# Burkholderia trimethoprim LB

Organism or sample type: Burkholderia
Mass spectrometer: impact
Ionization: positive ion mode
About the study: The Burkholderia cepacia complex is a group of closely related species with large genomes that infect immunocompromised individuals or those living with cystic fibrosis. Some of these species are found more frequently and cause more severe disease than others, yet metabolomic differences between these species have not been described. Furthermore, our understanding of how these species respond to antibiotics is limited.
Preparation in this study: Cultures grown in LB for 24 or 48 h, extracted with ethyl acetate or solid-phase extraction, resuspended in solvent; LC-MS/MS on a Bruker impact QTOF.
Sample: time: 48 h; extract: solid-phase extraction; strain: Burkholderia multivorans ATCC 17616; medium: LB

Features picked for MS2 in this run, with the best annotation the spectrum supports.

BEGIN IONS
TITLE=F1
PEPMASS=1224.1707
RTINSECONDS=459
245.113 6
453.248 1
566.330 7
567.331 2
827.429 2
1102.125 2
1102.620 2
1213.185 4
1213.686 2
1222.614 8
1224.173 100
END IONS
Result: Unknown.

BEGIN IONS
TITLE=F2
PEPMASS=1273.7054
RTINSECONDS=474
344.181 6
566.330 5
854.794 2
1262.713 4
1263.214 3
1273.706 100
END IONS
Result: Unassigned.

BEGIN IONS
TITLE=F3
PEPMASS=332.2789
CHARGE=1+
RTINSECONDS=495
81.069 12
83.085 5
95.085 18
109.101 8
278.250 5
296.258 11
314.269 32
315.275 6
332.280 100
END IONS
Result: C18H38NO4+; most likely C18H37NO4 as [M+H]+. No structure assigned.
Possible structures for C18H37NO4 [M+H]+ (probability): OCC(O)CCCCCCCCCCC1CCC(O)C(CO)N1: 0.24; OCCCC(O)CCCCCCCCC1CCC(O)C(CO)N1 (in silico): 0.04; none of these: 0.72
Peak formulas, by exact mass: 81.069 C6H9+; 83.085 C6H11+; 95.085 C7H11+; 109.101 C8H13+; 278.250 C18H32NO+ (3 H2O lost); 296.258 C18H34NO2+ (2 H2O lost); 314.269 C18H36NO3+ (H2O lost); 332.280 C18H38NO4+ (precursor)

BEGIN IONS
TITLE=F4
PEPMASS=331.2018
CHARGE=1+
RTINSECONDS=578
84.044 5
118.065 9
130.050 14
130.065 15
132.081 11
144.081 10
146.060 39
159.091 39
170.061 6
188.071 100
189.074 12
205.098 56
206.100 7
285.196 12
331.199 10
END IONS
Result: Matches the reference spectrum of Trp-C8:0. Formula C19H26N2O3, ion [M+H]+, structure c12ccccc1[nH]cc2CC(NC(=O)CCCCCCC)C(=O)O.
Peak formulas, by exact mass: 118.065 C8H8N+ (piece *c1c[nH]c2ccccc12); 130.065 C9H8N+ indolylmethyl (quinolinium); 132.081 C9H10N+ (piece *Cc1c[nH]c2ccccc12); 144.081 C10H10N+; 146.060 C9H8NO+; 159.091 C10H11N2+ tryptophan immonium; 170.061 C11H8NO+; 188.071 C11H10NO2+ (piece *C(Cc1c[nH]c2ccccc12)C(=O)O); 205.098 C11H13N2O2+ (piece *NC(Cc1c[nH]c2ccccc12)C(=O)O); 285.196 C18H25N2O+ (CH2O2 lost); 331.199 C19H27N2O3+ (precursor)

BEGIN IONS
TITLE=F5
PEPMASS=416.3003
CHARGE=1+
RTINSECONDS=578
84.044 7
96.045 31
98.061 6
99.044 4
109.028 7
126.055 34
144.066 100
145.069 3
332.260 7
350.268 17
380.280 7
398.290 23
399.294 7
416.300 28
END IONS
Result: Best ion formula, uncertain: C22H42NO6+.
Peak formulas, by exact mass: 84.044 C4H6NO+; 96.045 C5H6NO+; 98.061 C5H8NO+; 109.028 C6H5O2+; 126.055 C6H8NO2+; 144.066 C6H10NO3+; 332.260 C21H34NO2+ (CH8O4 lost); 350.268 C21H36NO3+ (CH6O3 lost); 380.280 C22H38NO4+ (2 H2O lost); 398.290 C22H40NO5+ (H2O lost); 416.300 C22H42NO6+ (precursor)
